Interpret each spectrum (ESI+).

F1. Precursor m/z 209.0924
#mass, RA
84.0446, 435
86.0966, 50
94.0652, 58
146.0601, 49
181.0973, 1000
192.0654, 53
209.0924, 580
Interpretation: Ion formula C10H13N2O3+; adduct and structure open. Retention 0.6 min.
Peak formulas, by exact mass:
84.0446: C4H6NO+
94.0652: C6H8N+
146.0601: C9H8NO+ loss of CH5NO2
181.0973: C9H13N2O2+ loss of CO
192.0654: C10H10NO3+ loss of NH3
209.0924: precursor

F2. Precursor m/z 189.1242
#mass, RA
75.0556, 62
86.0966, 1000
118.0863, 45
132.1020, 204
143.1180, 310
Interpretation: Ion C8H17N2O3+, likely [M+H]+ of C8H16N2O3; structure open. Likely class: Carboxylic acids and derivatives. Retention 0.6 min.
Peak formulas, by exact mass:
75.0556: C2H7N2O+
86.0966: C5H12N+
118.0863: C5H12NO2+ loss of C3H5NO
132.1020: C6H14NO2+ loss of C2H3NO
143.1180: C7H15N2O+ loss of CH2O2
Ranked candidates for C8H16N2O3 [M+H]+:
Gly-Ile, CCC(C)C(NC(=O)CN)C(=O)O 0.16
Gly-Leu, CC(C)CC(NC(=O)CN)C(=O)O 0.12
something else 0.72

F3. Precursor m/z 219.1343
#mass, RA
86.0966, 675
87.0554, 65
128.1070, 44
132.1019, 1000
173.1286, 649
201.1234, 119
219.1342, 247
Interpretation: Serylleucine, C9H18N2O4, [M+H]+, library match (level 2). SMILES C(CC(C)C)(NC(=O)C(N)CO)C(=O)O No standard was run, so an isomer is possible. (Organic acids and derivatives / Carboxylic acids and derivatives). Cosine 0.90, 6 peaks. Retention 0.6 min.
Peak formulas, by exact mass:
86.0966: C5H12N+
87.0554: C3H7N2O+
132.1019: C6H14NO2+ loss of C3H5NO2
173.1286: C8H17N2O2+ loss of CH2O2
201.1234: C9H17N2O3+ loss of H2O
219.1342: precursor

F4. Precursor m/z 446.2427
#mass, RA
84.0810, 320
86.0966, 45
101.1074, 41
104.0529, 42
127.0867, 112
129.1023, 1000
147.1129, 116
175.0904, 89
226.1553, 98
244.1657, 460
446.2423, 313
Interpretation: Ion C19H36N5O5S+, likely [M+H]+ of C19H35N5O5S; structure open. Retention 0.5 min.
Peak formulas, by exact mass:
84.0810: C5H10N+
86.0966: C5H12N+
101.1074: C5H13N2+
104.0529: C4H10NS+
127.0867: C6H11N2O+
129.1023: C6H13N2O+
147.1129: C6H15N2O2+
175.0904: C7H15N2OS+
226.1553: C11H20N3O2+
244.1657: C11H22N3O3+
446.2423: precursor

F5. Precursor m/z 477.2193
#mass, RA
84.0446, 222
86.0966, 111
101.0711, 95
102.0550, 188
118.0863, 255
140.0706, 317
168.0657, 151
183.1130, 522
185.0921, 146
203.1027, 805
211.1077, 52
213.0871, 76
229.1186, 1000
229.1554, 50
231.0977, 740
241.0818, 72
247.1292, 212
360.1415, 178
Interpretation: Ion C19H33N4O10+, likely [M+H]+ of C19H32N4O10; structure open. Likely class: Polypeptides. Retention 0.6 min.
Peak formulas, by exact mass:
84.0446: C4H6NO+
86.0966: C5H12N+
101.0711: C4H9N2O+
102.0550: C4H8NO2+
118.0863: C5H12NO2+
140.0706: C7H10NO2+
168.0657: C8H10NO3+
183.1130: C9H15N2O2+
185.0921: C8H13N2O3+
203.1027: C8H15N2O4+
211.1077: C10H15N2O3+
213.0871: C9H13N2O4+
229.1186: C10H17N2O4+
229.1554: C11H21N2O3+
231.0977: C9H15N2O5+
241.0818: C10H13N2O5+
247.1292: C10H19N2O5+
360.1415: C14H22N3O8+
Ranked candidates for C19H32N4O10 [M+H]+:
CC(C)C(NC(=O)C(CCC(=O)O)NC(=O)C(CCC(=O)O)NC(=O)C(N)C(C)O)C(=O)O (in silico) 0.16
something else 0.84

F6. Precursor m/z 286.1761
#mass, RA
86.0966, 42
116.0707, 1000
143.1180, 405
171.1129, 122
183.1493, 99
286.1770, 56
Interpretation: Ion C13H24N3O4+, likely [M+H]+ of C13H23N3O4; structure open. Likely class: Carboxylic acids and derivatives. Retention 0.6 min.
Peak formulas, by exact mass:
86.0966: C5H12N+
116.0707: C5H10NO2+
143.1180: C7H15N2O+
171.1129: C8H15N2O2+
183.1493: C10H19N2O+
286.1770: precursor
Ranked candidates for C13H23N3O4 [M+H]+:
Gly-Leu-Pro, CC(C)CC(NC(=O)CN)C(=O)N1CCCC1C(=O)O 0.14
Ala-Val-Pro, CC(N)C(=O)NC(C(=O)N1CCCC1C(=O)O)C(C)C 0.09
Gly-Ile-Pro, CCC(C)C(NC(=O)CN)C(=O)N1CCCC1C(=O)O 0.06
CC(C)CC(N)C(=O)NCC(=O)N1CCCC1C(=O)O 0.06
Val-Ala-Pro, CC(NC(=O)C(N)C(C)C)C(=O)N1CCCC1C(=O)O 0.03
something else 0.62

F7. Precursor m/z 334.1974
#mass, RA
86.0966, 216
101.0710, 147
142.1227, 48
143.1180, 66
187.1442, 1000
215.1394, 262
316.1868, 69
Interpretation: Ion C14H28N3O6+, likely [M+H]+ of C14H27N3O6; structure open. Likely class: Polypeptides. Retention 0.5 min.
Peak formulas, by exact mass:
86.0966: C5H12N+
101.0710: C4H9N2O+
142.1227: C8H16NO+
143.1180: C7H15N2O+
187.1442: C9H19N2O2+
215.1394: C10H19N2O3+
316.1868: C14H26N3O5+ loss of H2O
Ranked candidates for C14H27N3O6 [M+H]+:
Thr-Leu-Thr, CC(C)CC(NC(=O)C(N)C(C)O)C(=O)NC(C(=O)O)C(C)O 0.19
Thr-Ile-Thr, CCC(C)C(NC(=O)C(N)C(C)O)C(=O)NC(C(=O)O)C(C)O 0.11
something else 0.70

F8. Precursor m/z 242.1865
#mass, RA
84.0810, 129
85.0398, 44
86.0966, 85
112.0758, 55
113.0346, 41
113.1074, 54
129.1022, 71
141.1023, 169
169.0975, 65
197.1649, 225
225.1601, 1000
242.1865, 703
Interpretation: Ion C12H24N3O2+, likely [M+H]+ of C12H23N3O2; structure open. Retention 0.7 min.
Peak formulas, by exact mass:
84.0810: C5H10N+
85.0398: C3H5N2O+
86.0966: C5H12N+
112.0758: C6H10NO+
113.0346: C4H5N2O2+
113.1074: C6H13N2+
129.1022: C6H13N2O+
141.1023: C7H13N2O+
169.0975: C8H13N2O2+ loss of C4H11N
197.1649: C11H21N2O+ loss of CH3NO
225.1601: C12H21N2O2+ loss of NH3
242.1865: precursor
Ranked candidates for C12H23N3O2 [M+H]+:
3-(4-aminobutyl)-6-(2-methylpropyl)piperazine-2,5-dione, CC(C)CC1NC(=O)C(CCCCN)NC1=O 0.40
3-(4-aminobutyl)-6-[(2S)-butan-2-yl]piperazine-2,5-dione, CCC(C)C1NC(=O)C(CCCCN)NC1=O (in silico) 0.10
something else 0.50

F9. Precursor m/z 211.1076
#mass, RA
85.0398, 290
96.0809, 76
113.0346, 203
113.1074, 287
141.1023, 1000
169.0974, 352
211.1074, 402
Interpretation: Ion formula C10H15N2O3+; adduct and structure open. Likely class: Carboxylic acids and derivatives. Retention 0.7 min.
Peak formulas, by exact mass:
85.0398: C3H5N2O+
96.0809: C6H10N+
113.0346: C4H5N2O2+ loss of C6H10O
113.1074: C6H13N2+ loss of C4H2O3
141.1023: C7H13N2O+ loss of C3H2O2
169.0974: C8H13N2O2+ loss of C2H2O
211.1074: precursor
Ranked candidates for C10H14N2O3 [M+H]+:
1-acetyl-3-(2-methylpropylidene)piperazine-2,5-dione, CC(=O)N1CC(=O)NC(=CC(C)C)C1=O 0.16
something else 0.84

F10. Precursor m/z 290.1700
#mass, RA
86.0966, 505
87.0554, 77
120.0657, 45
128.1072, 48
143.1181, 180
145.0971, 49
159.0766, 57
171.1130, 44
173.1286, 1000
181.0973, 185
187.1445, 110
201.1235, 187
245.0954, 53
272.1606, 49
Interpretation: Ion C12H24N3O5+, likely [M+H]+ of C12H23N3O5; structure open. Likely class: Carboxylic acids and derivatives. Retention 0.6 min.
Peak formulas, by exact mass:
86.0966: C5H12N+
87.0554: C3H7N2O+
120.0657: C4H10NO3+
128.1072: C7H14NO+
143.1181: C7H15N2O+
145.0971: C6H13N2O2+
159.0766: C6H11N2O3+
171.1130: C8H15N2O2+
173.1286: C8H17N2O2+
181.0973: C9H13N2O2+
187.1445: C9H19N2O2+
201.1235: C9H17N2O3+ loss of C3H7NO2
272.1606: C12H22N3O4+ loss of H2O
Ranked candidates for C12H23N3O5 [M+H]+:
Leu-Ser-Ala, CC(C)CC(N)C(=O)NC(CO)C(=O)NC(C)C(=O)O 0.08
Ser-Leu-Ala, CC(C)CC(NC(=O)C(N)CO)C(=O)NC(C)C(=O)O 0.07
Gly-Leu-Thr, CC(C)CC(NC(=O)CN)C(=O)NC(C(=O)O)C(C)O 0.06
something else 0.79

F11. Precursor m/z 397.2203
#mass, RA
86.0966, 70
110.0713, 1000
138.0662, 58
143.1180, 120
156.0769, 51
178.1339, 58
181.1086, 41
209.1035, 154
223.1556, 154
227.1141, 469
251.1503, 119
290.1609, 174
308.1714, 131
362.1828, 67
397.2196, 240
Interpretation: Ion C17H29N6O5+, likely [M+H]+ of C17H28N6O5; structure open. Likely class: Polypeptides. Retention 0.5 min.
Peak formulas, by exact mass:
86.0966: C5H12N+
110.0713: C5H8N3+
138.0662: C6H8N3O+
143.1180: C7H15N2O+
156.0769: C6H10N3O2+
178.1339: C10H16N3+
181.1086: C8H13N4O+
209.1035: C9H13N4O2+
227.1141: C9H15N4O3+
251.1503: C12H19N4O2+
290.1609: C14H20N5O2+
308.1714: C14H22N5O3+ loss of C3H7NO2
362.1828: C17H24N5O4+ loss of H2O + NH3
397.2196: precursor
Ranked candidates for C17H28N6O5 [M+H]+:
CC(C)CC(NC(=O)CN)C(=O)NC(Cc1cnc[nH]1)C(=O)NC(C)C(=O)O (in silico) 0.12
CCC(C)C(NC(=O)CN)C(=O)NC(Cc1cnc[nH]1)C(=O)NC(C)C(=O)O (in silico) 0.10
something else 0.78

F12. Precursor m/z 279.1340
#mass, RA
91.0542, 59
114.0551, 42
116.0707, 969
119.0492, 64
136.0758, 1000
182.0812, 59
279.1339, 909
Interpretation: tyrosyl-proline, C14H18N2O4, [M+H]+, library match (level 2). SMILES NC(Cc1ccc(O)cc1)C(=O)N1CCCC1C(=O)O. Belongs to Carboxylic acids and derivatives. Retention 0.6 min.
Peak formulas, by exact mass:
91.0542: C7H7+ benzyl/tropylium
114.0551: C5H8NO2+ (*N1CCCC1C(=O)O)
116.0707: C5H10NO2+ (*N1CCCC1C(=O)O)
119.0492: C8H7O+
136.0758: C8H10NO+ tyrosine immonium
279.1339: precursor

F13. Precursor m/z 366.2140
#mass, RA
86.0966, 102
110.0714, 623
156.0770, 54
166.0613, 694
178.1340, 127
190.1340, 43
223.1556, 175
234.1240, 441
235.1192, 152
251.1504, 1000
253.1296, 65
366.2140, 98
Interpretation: Ion C17H28N5O4+, likely [M+H]+ of C17H27N5O4; structure open. Retention 0.5 min.
Peak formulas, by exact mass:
86.0966: C5H12N+
110.0714: C5H8N3+
156.0770: C6H10N3O2+
166.0613: C7H8N3O2+
178.1340: C10H16N3+
190.1340: C11H16N3+
223.1556: C11H19N4O+
234.1240: C12H16N3O2+
235.1192: C11H15N4O2+
251.1504: C12H19N4O2+
253.1296: C11H17N4O3+
366.2140: precursor
Ranked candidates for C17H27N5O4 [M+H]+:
CC(C)CC(N)C(=O)NC(Cc1cnc[nH]1)C(=O)N1CCCC1C(=O)O 0.47
CCC(C)C(N)C(=O)NC(Cc1cnc[nH]1)C(=O)N1CCCC1C(=O)O 0.11
something else 0.42

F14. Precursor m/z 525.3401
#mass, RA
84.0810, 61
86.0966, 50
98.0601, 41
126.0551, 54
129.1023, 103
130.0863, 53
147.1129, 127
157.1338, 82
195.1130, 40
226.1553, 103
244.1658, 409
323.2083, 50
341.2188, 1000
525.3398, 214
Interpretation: Ion C25H45N6O6+, likely [M+H]+ of C25H44N6O6; structure open. Likely class: Polypeptides. Retention 0.5 min.
Peak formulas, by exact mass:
84.0810: C5H10N+
86.0966: C5H12N+
98.0601: C5H8NO+
126.0551: C6H8NO2+
129.1023: C6H13N2O+
130.0863: C6H12NO2+
147.1129: C6H15N2O2+
157.1338: C8H17N2O+
195.1130: C10H15N2O2+
226.1553: C11H20N3O2+
244.1658: C11H22N3O3+
323.2083: C16H27N4O3+
341.2188: C16H29N4O4+
525.3398: precursor
Ranked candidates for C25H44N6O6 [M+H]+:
CCC(C)C(NC(=O)C(C)N)C(=O)N1CCCC1C(=O)N1CCCC1C(=O)NC(CCCCN)C(=O)O (in silico) 0.15
CC(C)CC(NC(=O)C(C)N)C(=O)N1CCCC1C(=O)N1CCCC1C(=O)NC(CCCCN)C(=O)O (in silico) 0.09
something else 0.76

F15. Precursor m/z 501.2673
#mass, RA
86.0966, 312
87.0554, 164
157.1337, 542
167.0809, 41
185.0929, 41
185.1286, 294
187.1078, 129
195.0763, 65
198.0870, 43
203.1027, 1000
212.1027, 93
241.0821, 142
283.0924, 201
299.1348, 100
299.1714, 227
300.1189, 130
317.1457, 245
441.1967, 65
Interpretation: Ion C21H37N6O8+, likely [M+H]+ of C21H36N6O8; structure open. Likely class: Polypeptides. Retention 0.7 min.
Peak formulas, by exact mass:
86.0966: C5H12N+
87.0554: C3H7N2O+
157.1337: C8H17N2O+
167.0809: C8H11N2O2+
185.0929: C8H13N2O3+
185.1286: C9H17N2O2+
187.1078: C8H15N2O3+
195.0763: C9H11N2O3+
198.0870: C8H12N3O3+
203.1027: C8H15N2O4+
212.1027: C9H14N3O3+
283.0924: C12H15N2O6+
299.1348: C12H19N4O5+
300.1189: C12H18N3O6+
317.1457: C12H21N4O6+
441.1967: C19H29N4O8+ loss of C2H8N2

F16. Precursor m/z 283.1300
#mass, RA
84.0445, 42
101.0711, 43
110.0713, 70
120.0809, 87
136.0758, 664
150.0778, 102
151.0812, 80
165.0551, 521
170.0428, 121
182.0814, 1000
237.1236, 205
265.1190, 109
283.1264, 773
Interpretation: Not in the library, but it fragments like 3-hydroxypropionyl tyrosine (O=C(CCO)NC(Cc1ccc(O)cc1)C(=O)O) offset by +29.0265 = +CH3N. Likely C13H18N2O5, observed as [M+H]+. The formula is firmer than the structure. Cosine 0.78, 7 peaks. Retention 0.5 min.
Peak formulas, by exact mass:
84.0445: C4H6NO+
120.0809: C8H10N+
136.0758: C8H10NO+
165.0551: C9H9O3+
182.0814: C9H12NO3+
237.1236: C12H17N2O3+ loss of CH2O2
283.1264: precursor

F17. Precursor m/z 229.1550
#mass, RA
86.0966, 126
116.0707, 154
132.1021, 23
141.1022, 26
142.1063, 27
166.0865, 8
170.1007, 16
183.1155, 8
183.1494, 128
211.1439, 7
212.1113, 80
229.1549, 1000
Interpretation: Ion C11H21N2O3+, likely [M+H]+ of C11H20N2O3; structure open. Likely class: Carboxylic acids and derivatives. Retention 0.6 min.
Peak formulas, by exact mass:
86.0966: C5H12N+
116.0707: C5H10NO2+
132.1021: C6H14NO2+ loss of C5H7NO
141.1022: C7H13N2O+ loss of C4H8O2
166.0865: C9H12NO2+ loss of C2H9NO
183.1494: C10H19N2O+ loss of CH2O2
211.1439: C11H19N2O2+ loss of H2O
229.1549: precursor

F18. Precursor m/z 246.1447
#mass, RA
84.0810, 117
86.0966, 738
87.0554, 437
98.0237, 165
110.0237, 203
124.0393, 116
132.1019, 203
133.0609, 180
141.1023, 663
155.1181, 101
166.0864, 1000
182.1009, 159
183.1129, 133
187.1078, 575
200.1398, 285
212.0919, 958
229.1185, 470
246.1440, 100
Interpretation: Ion C10H20N3O4+, likely [M+H]+ of C10H19N3O4; structure open. Likely class: Carboxylic acids and derivatives. Retention 0.6 min.
Peak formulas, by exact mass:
84.0810: C5H10N+
86.0966: C5H12N+
87.0554: C3H7N2O+
98.0237: C4H4NO2+
110.0237: C5H4NO2+
124.0393: C6H6NO2+
132.1019: C6H14NO2+
133.0609: C4H9N2O3+
141.1023: C7H13N2O+
155.1181: C8H15N2O+ loss of C2H5NO3
166.0864: C9H12NO2+ loss of CH8N2O2
183.1129: C9H15N2O2+ loss of CH5NO2
187.1078: C8H15N2O3+ loss of C2H5NO
200.1398: C9H18N3O2+ loss of CH2O2
229.1185: C10H17N2O4+ loss of NH3
246.1440: precursor
Ranked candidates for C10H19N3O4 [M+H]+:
Asparaginyl-Isoleucine, CCC(C)C(NC(=O)C(N)CC(N)=O)C(=O)O 0.18
Asn-Leu, CC(C)CC(NC(=O)C(N)CC(N)=O)C(=O)O 0.04
something else 0.78

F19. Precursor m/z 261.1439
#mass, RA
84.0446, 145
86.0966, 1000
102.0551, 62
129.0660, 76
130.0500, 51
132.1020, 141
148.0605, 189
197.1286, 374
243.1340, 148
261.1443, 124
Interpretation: Ion C11H21N2O5+, likely [M+H]+ of C11H20N2O5; structure open. Likely class: Carboxylic acids and derivatives. Retention 0.6 min.
Peak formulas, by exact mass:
84.0446: C4H6NO+
86.0966: C5H12N+
102.0551: C4H8NO2+
129.0660: C5H9N2O2+
130.0500: C5H8NO3+
132.1020: C6H14NO2+
148.0605: C5H10NO4+
197.1286: C10H17N2O2+ loss of CH2O2 + H2O
243.1340: C11H19N2O4+ loss of H2O
261.1443: precursor
Ranked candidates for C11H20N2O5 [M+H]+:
Glu-Leu, CC(C)CC(NC(=O)C(N)CCC(=O)O)C(=O)O 0.19
glutamylisoleucine, CCC(C)C(NC(=O)C(N)CCC(=O)O)C(=O)O 0.10
something else 0.71

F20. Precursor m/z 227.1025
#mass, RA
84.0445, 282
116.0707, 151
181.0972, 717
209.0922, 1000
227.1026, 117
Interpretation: Ion formula C10H15N2O4+; adduct and structure open. Likely class: Carboxylic acids and derivatives. May be an in-source fragment. Retention 0.6 min.
Peak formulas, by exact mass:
84.0445: C4H6NO+
116.0707: C5H10NO2+
181.0972: C9H13N2O2+ loss of CH2O2
209.0922: C10H13N2O3+ loss of H2O
227.1026: precursor

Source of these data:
MS platform: Q Exactive
Medium: LB agar
Run type: medium control
Study: Pseud Bac timecourse 2
